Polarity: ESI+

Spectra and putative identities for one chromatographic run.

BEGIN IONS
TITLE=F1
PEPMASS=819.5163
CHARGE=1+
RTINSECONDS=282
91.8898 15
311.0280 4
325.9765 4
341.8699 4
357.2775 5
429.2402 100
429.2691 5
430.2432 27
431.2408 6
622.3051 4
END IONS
Not annotated.

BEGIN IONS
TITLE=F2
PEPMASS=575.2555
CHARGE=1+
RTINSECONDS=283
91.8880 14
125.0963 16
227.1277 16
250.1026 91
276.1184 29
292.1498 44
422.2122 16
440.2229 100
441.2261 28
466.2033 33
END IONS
Fragment formulas: 466.2033 C27H29FNO5+, 292.1498 C20H19FN+, 276.1184 C19H15FN+, 250.1026 C17H13FN+, 227.1277 C12H19O4+, 125.0963 C8H13O+. para-Hydroxyatorvastatin, CC(C)c1c(C(=O)Nc2ccc(O)cc2)c(-c2ccccc2)c(-c2ccc(F)cc2)n1CCC(O)CC(O)CC(=O)O or a close isomer (C33H35FN2O6, [M+H]+). Likely class: Pyrroles. Confidence 0.92.
Candidates for C33H35FN2O6 [M+H]+, with the chance of each: para-Hydroxyatorvastatin, CC(C)c1c(C(=O)Nc2ccc(O)cc2)c(-c2ccccc2)c(-c2ccc(F)cc2)n1CCC(O)CC(O)CC(=O)O 25%; ortho-Hydroxyatorvastatin, CC(C)c1c(C(=O)Nc2ccccc2O)c(-c2ccccc2)c(-c2ccc(F)cc2)n1CCC(O)CC(O)CC(=O)O 25%; CC(C)c1c(C(=O)Nc2cccc(O)c2)c(-c2ccccc2)c(-c2ccc(F)cc2)n1CCC(O)CC(O)CC(=O)O 4%; other 46%

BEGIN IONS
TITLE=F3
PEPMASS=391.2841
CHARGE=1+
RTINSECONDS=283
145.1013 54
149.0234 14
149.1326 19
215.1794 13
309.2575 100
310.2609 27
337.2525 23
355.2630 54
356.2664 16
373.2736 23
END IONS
Losses: H2O (water) to 373.2736, H4O2 (two waters) to 355.2630. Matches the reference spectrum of 12-Ketolithocholic acid. Formula C24H38O4, ion [M+H]+, structure CC(CCC(=O)O)C1CCC2C3CCC4CC(O)CCC4(C)C3CC(=O)C12C. (Lipids and lipid-like molecules > Steroids and steroid derivatives)

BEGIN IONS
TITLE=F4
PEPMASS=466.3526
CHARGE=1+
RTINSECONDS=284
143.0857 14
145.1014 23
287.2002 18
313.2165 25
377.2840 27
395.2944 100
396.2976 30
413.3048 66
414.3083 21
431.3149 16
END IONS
Assigned ions: 413.3048 C27H41O3+, 395.2944 C27H39O2+. Ion C27H48NO5+, likely [M+NH4]+ of C27H44O5; structure open. Likely class: Steroids and steroid derivatives. Confidence 0.98.
Candidates for C27H44O5 [M+NH4]+, with the chance of each: 3alpha,12alpha-Dihydroxy-7-oxo-5beta-cholestan-26-oic acid, CC(CCCC(C)C1CCC2C3C(=O)CC4CC(O)CCC4(C)C3CC(O)C12C)C(=O)O 15%; CC1(C)CCC(C(C)(O)C2CCC3(O)C4=CCC5CC(O)C(O)CC5(C)C4CCC23C)O1 4%; other 81%

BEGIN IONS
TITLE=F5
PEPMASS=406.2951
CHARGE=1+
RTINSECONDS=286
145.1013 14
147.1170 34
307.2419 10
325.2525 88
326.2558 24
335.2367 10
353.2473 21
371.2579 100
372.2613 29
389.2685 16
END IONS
Main product ions: 371.2579 C24H35O3+, 353.2473 C24H33O2+, 325.2525 C23H33O+, 147.1170 C11H15+. Ion formula C24H40NO4+; adduct and structure open. Likely class: Steroids and steroid derivatives. Confidence 1.00.

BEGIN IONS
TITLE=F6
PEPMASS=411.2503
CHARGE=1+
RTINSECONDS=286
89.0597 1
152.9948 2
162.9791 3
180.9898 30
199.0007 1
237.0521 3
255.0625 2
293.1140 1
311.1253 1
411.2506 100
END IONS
Ion C24H36NaO4+, likely [M+Na]+ of C24H36O4; structure open. Likely class: Steroids and steroid derivatives. This ion alone may not settle the call. Confidence 0.91.

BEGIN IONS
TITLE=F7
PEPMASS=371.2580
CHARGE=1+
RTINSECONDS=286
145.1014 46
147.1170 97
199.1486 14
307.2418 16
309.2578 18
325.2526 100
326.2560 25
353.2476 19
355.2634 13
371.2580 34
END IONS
Ion formula C24H35O3+; adduct and structure open. Likely class: Steroids and steroid derivatives. Confidence 1.00.

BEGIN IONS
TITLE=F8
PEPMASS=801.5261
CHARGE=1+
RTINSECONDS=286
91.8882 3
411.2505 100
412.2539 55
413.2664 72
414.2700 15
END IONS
Unassigned.

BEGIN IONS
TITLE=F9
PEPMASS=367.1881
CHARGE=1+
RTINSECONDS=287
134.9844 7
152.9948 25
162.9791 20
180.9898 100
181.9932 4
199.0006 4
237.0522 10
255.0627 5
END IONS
Ion C16H32O7P+, likely [M+H]+ of C16H31O7P; structure open. Likely class: Organic phosphonic acids and derivatives. Confidence 0.94.
Candidates for C16H31O7P [M+H]+, with the chance of each: CCCCOC(=O)CC(C(=O)O)P(=O)(OCCCC)OCCCC (in silico) 7%; CCCCOC(=O)CC(C(=O)OCCCC)P(=O)(OCC)OCC (in silico) 5%; other 88%

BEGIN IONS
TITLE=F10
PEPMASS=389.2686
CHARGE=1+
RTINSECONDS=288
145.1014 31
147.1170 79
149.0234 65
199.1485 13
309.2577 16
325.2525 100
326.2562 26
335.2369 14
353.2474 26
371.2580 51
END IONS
Ion formula C24H37O4+; adduct and structure open. Likely class: Steroids and steroid derivatives. Confidence 1.00.

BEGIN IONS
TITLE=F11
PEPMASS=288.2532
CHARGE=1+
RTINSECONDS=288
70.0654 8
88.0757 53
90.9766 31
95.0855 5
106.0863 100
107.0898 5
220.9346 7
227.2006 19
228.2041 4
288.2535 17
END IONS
Peaks explained: 227.2006 C14H27O2+, 106.0863 C4H12NO2+, 88.0757 C4H10NO+. Lauryl diethanolamide, CCCCCCCCCCCC(=O)N(CCO)CCO or a close isomer (C16H33NO3, [M+H]+). Likely class: Fatty Acyls. Confidence 0.92.
Candidates for C16H33NO3 [M+H]+, with the chance of each: Lauryl diethanolamide, CCCCCCCCCCCC(=O)N(CCO)CCO 92%; other 8%

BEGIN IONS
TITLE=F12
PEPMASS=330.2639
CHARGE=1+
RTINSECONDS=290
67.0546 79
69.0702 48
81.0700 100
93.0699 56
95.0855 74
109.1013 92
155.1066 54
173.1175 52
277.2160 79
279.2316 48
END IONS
Peaks explained: 277.2160 C18H29O2+, 109.1013 C8H13+, 81.0700 C6H9+. Ion C18H36NO4+, likely [M+NH4]+ of C18H32O4; structure open. Confidence 0.99.

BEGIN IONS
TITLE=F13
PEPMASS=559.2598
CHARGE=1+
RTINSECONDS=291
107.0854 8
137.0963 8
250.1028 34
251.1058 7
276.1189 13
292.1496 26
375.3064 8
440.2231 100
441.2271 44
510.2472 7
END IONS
Ion C33H36FN2O5+, likely [M+H]+ of C33H35FN2O5; structure open. Likely class: Pyrroles. Confidence 1.00.

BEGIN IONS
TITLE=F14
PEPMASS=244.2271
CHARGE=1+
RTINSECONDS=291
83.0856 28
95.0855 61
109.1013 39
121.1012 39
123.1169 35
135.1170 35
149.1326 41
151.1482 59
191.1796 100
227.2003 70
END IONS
Fragment formulas: 227.2003 C14H27O2+, 191.1796 C14H23+, 151.1482 C11H19+, 95.0855 C7H11+. Ion formula C14H30NO2+; adduct and structure open. Confidence 1.00.

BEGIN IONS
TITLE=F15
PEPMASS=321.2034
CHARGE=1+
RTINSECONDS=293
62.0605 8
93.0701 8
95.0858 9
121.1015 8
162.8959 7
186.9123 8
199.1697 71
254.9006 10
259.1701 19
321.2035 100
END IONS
Ion C17H30NaO4+, likely [M+Na]+ of C17H30O4; structure open. This ion alone may not settle the call. Confidence 0.90.

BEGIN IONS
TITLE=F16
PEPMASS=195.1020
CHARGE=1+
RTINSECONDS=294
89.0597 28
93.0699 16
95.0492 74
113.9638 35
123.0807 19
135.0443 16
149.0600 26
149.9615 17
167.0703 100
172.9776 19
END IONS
Fragment formulas: 167.0703 C9H11O3+, 149.0600 C9H9O2+, 135.0443 C8H7O2+, 123.0807 C8H11O+, 95.0492 C6H7O+, 93.0699 C7H9+. Ion C11H15O3+, likely [M+H]+ of C11H14O3; structure open. Confidence 0.98.
Candidates for C11H14O3 [M+H]+, with the chance of each: Ethyl 4-ethoxybenzoate, CCOC(=O)c1ccc(OCC)cc1 41%; other 59%

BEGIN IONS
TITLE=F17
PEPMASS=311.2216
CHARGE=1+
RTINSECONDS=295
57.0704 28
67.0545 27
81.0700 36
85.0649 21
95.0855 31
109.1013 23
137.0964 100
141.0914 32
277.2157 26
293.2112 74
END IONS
Ion formula C18H31O4+; adduct and structure open. Confidence 1.00.

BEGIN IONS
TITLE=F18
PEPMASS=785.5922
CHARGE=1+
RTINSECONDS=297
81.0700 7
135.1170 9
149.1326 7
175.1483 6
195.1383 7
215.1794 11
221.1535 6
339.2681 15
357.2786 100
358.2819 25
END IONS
Main product ions: 357.2786 C24H37O2+, 339.2681 C24H35O+. Ion formula C48H81O8+; adduct and structure open. Likely class: Steroids and steroid derivatives. Confidence 1.00.
Candidates for C24H40O4 [2M+H]+, with the chance of each: Deoxycholic acid, CC(CCC(=O)O)C1CCC2C3CCC4CC(O)CCC4(C)C3CC(O)C12C 30%; ChenoDeoxyCholic acid, CC(CCC(=O)O)C1CCC2C3C(O)CC4CC(O)CCC4(C)C3CCC12C 13%; Hyodeoxycholic acid, CC(CCC(=O)O)C1CCC2C3CC(O)C4CC(O)CCC4(C)C3CCC12C 5%; CC(CCC(=O)O)C1CCC2C3CCC4CC(O)CCC4(C)C3C(O)CC12C 4%; 1beta,3alpha-Dihydroxy-5beta-cholan-24-oic Acid, CC(CCC(=O)O)C1CCC2C3CCC4CC(O)CC(O)C4(C)C3CCC12C 3%; other 45%

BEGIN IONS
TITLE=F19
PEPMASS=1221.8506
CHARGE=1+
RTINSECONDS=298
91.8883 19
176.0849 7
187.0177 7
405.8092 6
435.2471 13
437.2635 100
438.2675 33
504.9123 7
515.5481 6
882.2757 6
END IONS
No confident match or formula.

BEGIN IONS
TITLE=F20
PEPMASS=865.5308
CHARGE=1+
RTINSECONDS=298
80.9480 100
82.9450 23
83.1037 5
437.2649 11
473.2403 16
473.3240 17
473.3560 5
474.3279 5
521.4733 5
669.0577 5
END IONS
Unassigned.

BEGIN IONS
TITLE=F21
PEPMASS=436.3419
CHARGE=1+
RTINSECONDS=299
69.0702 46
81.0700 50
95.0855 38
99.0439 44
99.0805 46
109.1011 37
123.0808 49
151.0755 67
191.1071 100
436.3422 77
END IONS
Main product ions: 191.1071 C12H15O2+, 151.0755 C9H11O2+, 123.0808 C8H11O+, 99.0805 C6H11O+, 81.0700 C6H9+, 69.0702 C5H9+. Ion formula C26H46NO4+; adduct and structure open. Confidence 0.92.
Candidates for C26H42O4 [M+NH4]+, with the chance of each: Maxacalcitol, C=C1C(=CC=C2CCCC3(C)C2CCC3C(C)OCCC(C)(C)O)CC(O)CC1O 44%; other 56%

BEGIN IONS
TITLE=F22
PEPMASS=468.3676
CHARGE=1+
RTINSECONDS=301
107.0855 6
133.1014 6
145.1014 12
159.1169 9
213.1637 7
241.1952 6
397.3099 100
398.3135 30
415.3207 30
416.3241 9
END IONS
Assigned ions: 415.3207 C27H43O3+, 397.3099 C27H41O2+, 159.1169 C12H15+, 145.1014 C11H13+. Neutral formula C27H46O5 ([M+NH4]+); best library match trihydroxycholestanoic acid, SMILES CC(CCCC(C)C1CCC2C3C(O)CC4CC(O)CCC4(C)C3CC(O)C12C)C(=O)O. Compound class: Steroids and steroid derivatives.

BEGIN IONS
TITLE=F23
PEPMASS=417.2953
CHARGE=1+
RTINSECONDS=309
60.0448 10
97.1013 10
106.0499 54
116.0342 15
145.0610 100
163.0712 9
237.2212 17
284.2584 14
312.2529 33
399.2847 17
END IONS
Assigned ions: 145.0610 C5H9N2O3+, 106.0499 C3H8NO3+. Ion C21H41N2O6+, likely [M+H]+ of C21H40N2O6; structure open. Likely class: Carboxylic acids and derivatives. Confidence 0.98.
Candidates for C21H40N2O6 [M+H]+, with the chance of each: CCCCCCCCCCCCCC(O)CC(=O)NCC(=O)NC(CO)C(=O)O (in silico) 15%; CC(C)CCCCCCCCCCC(O)CC(=O)NCC(=O)NC(CO)C(=O)O (in silico) 6%; other 79%

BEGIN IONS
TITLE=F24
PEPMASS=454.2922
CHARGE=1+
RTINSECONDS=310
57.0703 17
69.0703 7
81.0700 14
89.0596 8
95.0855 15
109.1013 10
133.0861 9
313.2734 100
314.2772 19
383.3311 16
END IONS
Fragments: 313.2734 C19H37O3+, 95.0855 C7H11+, 81.0700 C6H9+, 57.0703 C4H9+. [M+H]+ of LPE 16:0, C21H44NO7P (rule-based lipid annotation).

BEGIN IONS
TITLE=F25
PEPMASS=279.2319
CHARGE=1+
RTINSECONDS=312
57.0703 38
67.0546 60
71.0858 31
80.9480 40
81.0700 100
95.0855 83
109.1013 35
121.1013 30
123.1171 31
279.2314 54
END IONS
Main product ions: 95.0855 C7H11+, 81.0700 C6H9+, 67.0546 C5H7+. Ion formula C18H31O2+; adduct and structure open. Likely class: Fatty Acyls. Confidence 1.00.

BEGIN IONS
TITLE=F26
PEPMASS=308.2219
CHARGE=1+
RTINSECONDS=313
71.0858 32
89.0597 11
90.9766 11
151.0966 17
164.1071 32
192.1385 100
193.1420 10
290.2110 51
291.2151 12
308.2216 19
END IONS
Peaks explained: 290.2110 C18H28NO2+, 192.1385 C12H18NO+, 164.1071 C10H14NO+. Ion formula C18H30NO3+; adduct and structure open. Confidence 0.99.

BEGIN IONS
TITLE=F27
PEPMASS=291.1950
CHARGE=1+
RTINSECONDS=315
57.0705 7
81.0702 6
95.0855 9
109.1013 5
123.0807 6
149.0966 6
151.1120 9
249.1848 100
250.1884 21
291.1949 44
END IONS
Fragment formulas: 249.1848 C16H25O2+, 151.1120 C10H15O+, 95.0855 C7H11+, 57.0705 C4H9+. Ion formula C18H27O3+; adduct and structure open. Confidence 0.92.
Candidates for C18H26O3 [M+H]+, with the chance of each: Inocoterone acetate, CCC1=C2CCC3(C)C(OC(C)=O)CCC3C2CCC1=O 39%; other 61%

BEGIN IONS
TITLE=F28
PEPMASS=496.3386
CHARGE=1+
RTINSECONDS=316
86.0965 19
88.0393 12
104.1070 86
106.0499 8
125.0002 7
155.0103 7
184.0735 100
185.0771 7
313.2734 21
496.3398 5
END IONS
Fragment formulas: 313.2734 C19H37O3+, 184.0735 C5H15NO4P+, 106.0499 C3H8NO3+, 104.1070 C5H14NO+, 88.0393 C3H6NO2+, 86.0965 C5H12N+. lysophosphatidylcholine; LPC 16:0; C24H50NO7P; [M+H]+.

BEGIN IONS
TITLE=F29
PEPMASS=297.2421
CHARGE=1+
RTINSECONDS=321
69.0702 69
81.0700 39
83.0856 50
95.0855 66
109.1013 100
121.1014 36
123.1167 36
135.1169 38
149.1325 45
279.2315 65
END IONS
Fragments: 279.2315 C18H31O2+, 109.1013 C8H13+, 95.0855 C7H11+, 69.0702 C5H9+. Ion formula C18H33O3+; adduct and structure open. Confidence 1.00.

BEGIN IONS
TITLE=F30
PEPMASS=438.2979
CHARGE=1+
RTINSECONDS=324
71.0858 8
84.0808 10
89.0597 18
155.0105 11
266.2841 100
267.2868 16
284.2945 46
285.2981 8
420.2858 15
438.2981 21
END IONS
Peaks explained: 284.2945 C18H38NO+, 266.2841 C18H36N+, 155.0105 C3H8O5P+, 84.0808 C5H10N+. C21H44NO6P, [M+H]+: LPE O-16:1 or an isomer (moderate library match). Belongs to ether lysophosphatidylethanolamine.
